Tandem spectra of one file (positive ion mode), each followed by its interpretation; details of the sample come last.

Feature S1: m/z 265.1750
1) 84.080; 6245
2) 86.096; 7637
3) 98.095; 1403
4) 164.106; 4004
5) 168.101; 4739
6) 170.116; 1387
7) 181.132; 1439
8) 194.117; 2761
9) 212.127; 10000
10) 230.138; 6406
Likely formula C11H24N2O5 ([M+H]+, ion C11H25N2O5+). Class: Organooxygen compounds. tR 0.2 min.
Structure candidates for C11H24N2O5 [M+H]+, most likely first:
NCCCCCNCC(=O)C(O)C(O)C(O)CO (in silico): 0.08
NCCCCCNC(C=O)C(O)C(O)C(O)CO (in silico): 0.05
something else: 0.87

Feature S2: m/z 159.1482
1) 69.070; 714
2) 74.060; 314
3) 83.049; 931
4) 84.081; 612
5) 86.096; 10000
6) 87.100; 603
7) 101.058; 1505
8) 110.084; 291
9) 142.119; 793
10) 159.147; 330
C8H18N2O, [M+H]+: C3:0 Cadaverine or an isomer (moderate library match). CCC(=O)NCCCCCN. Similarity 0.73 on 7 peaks. tR 0.3 min.

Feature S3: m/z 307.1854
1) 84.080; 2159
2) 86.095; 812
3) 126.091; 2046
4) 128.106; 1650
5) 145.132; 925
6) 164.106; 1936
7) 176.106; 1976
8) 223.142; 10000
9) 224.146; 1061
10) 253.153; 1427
Likely formula C13H26N2O6 ([M+H]+, ion C13H27N2O6+). Class: Organooxygen compounds. tR 0.3 min.
Structure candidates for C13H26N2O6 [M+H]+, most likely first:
CC(=O)NCCCCCNCC(=O)C(O)C(O)C(O)CO (in silico): 0.18
CC(=O)NCCCCCNCC1(O)OC(CO)C(O)C1O (in silico): 0.03
something else: 0.79

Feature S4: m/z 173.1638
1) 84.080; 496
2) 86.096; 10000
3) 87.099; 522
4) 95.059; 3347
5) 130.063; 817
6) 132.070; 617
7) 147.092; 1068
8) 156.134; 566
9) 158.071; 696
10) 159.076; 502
Likely formula C9H20N2O ([M+H]+, ion C9H21N2O+). tR 0.4 min.

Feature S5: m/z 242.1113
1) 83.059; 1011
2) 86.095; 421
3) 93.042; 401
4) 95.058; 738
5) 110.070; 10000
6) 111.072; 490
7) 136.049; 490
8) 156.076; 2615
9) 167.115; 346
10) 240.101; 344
Likely formula C10H15N3O4 ([M+H]+, ion C10H16N3O4+). Class: Carboxylic acids and derivatives. tR 0.5 min.
Structure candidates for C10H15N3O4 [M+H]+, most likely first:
CC(C)OC(=O)NC(Cc1cnc[nH]1)C(=O)O: 0.11
something else: 0.89

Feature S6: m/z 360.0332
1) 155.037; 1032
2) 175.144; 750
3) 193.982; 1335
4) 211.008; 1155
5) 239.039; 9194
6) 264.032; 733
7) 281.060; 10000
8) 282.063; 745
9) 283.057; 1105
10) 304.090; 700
Putatively famotidine (C8H15N7O2S3, [M+Na]+): NC(N)=Nc1nc(CSCCC(N)=NS(N)(=O)=O)cs1. Belongs to Azoles. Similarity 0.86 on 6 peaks. tR 0.7 min.

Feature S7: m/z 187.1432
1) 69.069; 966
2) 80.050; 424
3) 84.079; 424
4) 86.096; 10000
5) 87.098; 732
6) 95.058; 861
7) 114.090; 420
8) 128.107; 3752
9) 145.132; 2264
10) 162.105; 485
Tentative: N-(5-acetamidopentyl)acetamide (C9H18N2O2, [M+H]+), CC(=O)NCCCCCNC(C)=O, or a close isomer. Class: Carboxylic acids and derivatives. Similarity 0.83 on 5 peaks. tR 0.7 min.

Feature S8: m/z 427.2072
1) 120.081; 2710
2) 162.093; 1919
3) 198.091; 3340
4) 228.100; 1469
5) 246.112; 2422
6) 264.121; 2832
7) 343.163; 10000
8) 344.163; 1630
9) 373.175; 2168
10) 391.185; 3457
Likely formula C20H30N2O8 ([M+H]+, ion C20H31N2O8+). Class: Carboxylic acids and derivatives. tR 1.4 min.
Structure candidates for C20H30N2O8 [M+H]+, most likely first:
CC(C)C(NC(=O)C(Cc1ccccc1)NCC(=O)C(O)C(O)C(O)CO)C(=O)O (in silico): 0.13
something else: 0.87

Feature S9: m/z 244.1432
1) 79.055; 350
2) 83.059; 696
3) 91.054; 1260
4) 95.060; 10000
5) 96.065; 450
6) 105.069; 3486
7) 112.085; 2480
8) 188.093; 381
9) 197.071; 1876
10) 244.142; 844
Likely formula C14H17N3O ([M+H]+, ion C14H18N3O+). Class: Fatty Acyls. tR 2.1 min.

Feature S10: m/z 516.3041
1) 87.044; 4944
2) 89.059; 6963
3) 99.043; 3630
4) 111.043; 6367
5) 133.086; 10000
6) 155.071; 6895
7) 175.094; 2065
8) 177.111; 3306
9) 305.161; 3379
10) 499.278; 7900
The ion is C22H46NO12+. tR 3.0 min.

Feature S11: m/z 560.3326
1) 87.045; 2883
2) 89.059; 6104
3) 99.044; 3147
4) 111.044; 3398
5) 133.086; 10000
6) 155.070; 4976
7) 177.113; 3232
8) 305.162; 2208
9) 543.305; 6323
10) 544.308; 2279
The ion is C24H50NO13+. tR 3.1 min.

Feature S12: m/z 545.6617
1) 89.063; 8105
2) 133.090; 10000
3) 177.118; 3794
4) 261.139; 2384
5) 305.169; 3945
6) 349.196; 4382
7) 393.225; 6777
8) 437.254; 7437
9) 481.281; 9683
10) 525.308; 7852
Not annotated. tR 4.1 min.

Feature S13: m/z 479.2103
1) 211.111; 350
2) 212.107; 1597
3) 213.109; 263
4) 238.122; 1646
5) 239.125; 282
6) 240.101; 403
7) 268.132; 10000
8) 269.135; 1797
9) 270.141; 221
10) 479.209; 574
Likely formula C28H31ClN2O3 ([M+H]+, ion C28H32ClN2O3+). Class: Benzene and substituted derivatives. tR 4.4 min.

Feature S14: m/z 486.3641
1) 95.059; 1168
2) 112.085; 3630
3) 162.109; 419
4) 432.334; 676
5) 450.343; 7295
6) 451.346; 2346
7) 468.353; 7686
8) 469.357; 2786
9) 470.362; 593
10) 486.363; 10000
Likely formula C29H47N3O3 ([M+H]+, ion C29H48N3O3+). Class: Steroids and steroid derivatives. tR 4.8 min.
Structure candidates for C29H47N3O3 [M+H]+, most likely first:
CC(CCC(=O)NCCc1cnc[nH]1)C1CCC2C3CC(O)C4CC(O)CCC4(C)C3CCC12C (in silico): 0.10
something else: 0.90

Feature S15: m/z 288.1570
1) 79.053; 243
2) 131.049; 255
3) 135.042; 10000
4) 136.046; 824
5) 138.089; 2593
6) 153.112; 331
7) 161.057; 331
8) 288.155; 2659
Putatively Piperanine (C17H21NO3, [M+H]+): O=C(C=CCCc1ccc2c(c1)OCO2)N1CCCCC1. Compound class: Organoheterocyclic compounds > Benzodioxoles. tR 5.4 min.

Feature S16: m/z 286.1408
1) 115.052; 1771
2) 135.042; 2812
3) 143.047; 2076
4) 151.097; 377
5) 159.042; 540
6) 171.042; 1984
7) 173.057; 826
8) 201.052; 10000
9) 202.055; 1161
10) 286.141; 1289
The ion is C17H20NO3+. Class: Benzodioxoles. tR 5.5 min.

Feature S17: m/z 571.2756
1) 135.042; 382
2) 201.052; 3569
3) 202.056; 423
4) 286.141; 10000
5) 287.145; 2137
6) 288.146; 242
The ion is C34H39N2O6+. Class: Benzodioxoles. tR 5.5 min.

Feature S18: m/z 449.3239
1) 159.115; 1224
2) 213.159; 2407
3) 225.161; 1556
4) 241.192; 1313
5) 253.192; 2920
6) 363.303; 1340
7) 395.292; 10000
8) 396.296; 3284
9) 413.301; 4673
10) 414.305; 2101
Level 3: related to the [M+H]+ ion of Latimerol, CC(CCCC(CO)CO)C1CCC2C3C(O)CC4CC(O)CCC4(C)C3CC(O)C12C, with -H4 (-4.0313 Da). Likely C27H44O5, observed as [M+H]+. The formula is firmer than the structure. tR 5.7 min.

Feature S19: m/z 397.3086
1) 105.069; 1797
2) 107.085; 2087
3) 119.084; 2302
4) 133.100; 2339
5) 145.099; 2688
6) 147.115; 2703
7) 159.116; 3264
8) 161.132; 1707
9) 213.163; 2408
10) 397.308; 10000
The ion is C27H41O2+. Class: Steroids and steroid derivatives. tR 6.0 min.

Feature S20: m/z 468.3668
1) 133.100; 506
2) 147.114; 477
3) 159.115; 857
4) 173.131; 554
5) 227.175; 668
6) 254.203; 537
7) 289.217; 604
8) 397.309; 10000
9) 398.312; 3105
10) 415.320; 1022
Level 3: C27H46O5 | [M+NH4]+ | trihydroxycholestanoic acid or isomer | CC(CCCC(C)C1CCC2C3C(O)CC4CC(O)CCC4(C)C3CC(O)C12C)C(=O)O. (Lipids and lipid-like molecules / Steroids and steroid derivatives). tR 6.0 min.

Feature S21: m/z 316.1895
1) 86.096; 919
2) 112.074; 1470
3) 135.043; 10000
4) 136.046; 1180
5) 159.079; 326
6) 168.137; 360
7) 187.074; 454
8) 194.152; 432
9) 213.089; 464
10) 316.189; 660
Formula C19H25NO3, ion [M+H]+. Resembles piperettine (O=C(CCCCC=Cc1ccc2c(c1)OCO2)N1CCCCC1) but not peak for peak; possibly an isomer. Compound class: Organoheterocyclic compounds / Benzodioxoles. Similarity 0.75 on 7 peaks. tR 6.1 min.

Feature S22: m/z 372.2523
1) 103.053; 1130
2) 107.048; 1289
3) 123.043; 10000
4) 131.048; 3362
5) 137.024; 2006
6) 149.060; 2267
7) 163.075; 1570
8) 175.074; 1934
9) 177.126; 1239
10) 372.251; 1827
The ion is C23H34NO3+. tR 6.2 min.

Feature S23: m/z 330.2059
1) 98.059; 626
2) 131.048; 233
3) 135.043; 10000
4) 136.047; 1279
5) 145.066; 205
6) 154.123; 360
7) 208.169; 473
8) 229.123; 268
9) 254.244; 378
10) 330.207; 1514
The ion is C20H28NO3+. Class: Benzodioxoles. tR 6.4 min.

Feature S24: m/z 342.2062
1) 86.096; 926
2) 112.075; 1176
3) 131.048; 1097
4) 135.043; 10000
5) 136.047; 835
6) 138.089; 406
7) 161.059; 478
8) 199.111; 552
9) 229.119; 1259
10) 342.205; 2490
Neutral formula C21H27NO3 ([M+H]+); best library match Pipernonaline, SMILES C1CCN(C(=O)C=CCCCCC=Cc2ccc3c(c2)OCO3)CC1. Compound class: Organoheterocyclic compounds > Benzodioxoles. tR 6.6 min.

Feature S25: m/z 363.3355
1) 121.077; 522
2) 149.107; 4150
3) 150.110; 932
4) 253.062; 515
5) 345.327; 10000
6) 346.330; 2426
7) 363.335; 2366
Likely formula C23H42N2O ([M+H]+, ion C23H43N2O+). tR 6.7 min.

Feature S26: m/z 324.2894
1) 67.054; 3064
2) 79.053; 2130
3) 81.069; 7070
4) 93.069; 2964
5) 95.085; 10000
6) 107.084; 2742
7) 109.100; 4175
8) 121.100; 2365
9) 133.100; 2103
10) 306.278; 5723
The ion is C20H38NO2+. tR 7.1 min.

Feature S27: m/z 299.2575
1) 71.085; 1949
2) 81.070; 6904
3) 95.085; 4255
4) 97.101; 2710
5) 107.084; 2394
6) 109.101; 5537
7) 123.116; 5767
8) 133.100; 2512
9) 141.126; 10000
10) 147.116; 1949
The ion is C18H35O3+. Class: Fatty Acyls. tR 7.2 min.

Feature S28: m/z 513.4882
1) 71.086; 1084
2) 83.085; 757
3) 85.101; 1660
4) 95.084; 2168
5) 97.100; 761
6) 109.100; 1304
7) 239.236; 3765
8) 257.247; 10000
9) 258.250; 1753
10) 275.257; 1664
The ion is C32H65O4+. Class: Fatty Acyls. tR 8.2 min.

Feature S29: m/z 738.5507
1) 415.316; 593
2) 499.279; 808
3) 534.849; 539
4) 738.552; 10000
Lipid HexCer 34:1;O3 (C40H77NO9, [M+Na]+); chains and positions are not fixed. This ion alone may not settle the call. tR 9.5 min.

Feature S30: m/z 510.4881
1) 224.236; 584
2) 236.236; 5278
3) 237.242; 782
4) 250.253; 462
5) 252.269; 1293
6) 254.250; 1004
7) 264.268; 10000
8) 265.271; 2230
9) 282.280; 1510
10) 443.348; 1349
ceramide; Cer 32:1;O2; C32H63NO3; [M+H]+. tR 10.0 min.

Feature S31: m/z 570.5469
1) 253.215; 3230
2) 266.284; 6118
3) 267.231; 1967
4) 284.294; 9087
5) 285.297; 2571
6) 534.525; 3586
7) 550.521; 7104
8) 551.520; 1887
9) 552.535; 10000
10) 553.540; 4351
Likely formula C35H71NO4 ([M+H]+, ion C35H72NO4+). Class: Sphingolipids. tR 10.3 min.

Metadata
Organism or sample type: Homo sapiens
Acquired on: maXis
Preparation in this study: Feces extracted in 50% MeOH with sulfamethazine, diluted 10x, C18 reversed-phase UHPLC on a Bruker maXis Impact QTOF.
This injection: method: C18 RP-UHPLC, Bruker maXis Impact; clinical group: HIV infection with opioid and methamphetamine addiction; material: feces; treatment: no buffer; extract: 50% methanol
Dataset: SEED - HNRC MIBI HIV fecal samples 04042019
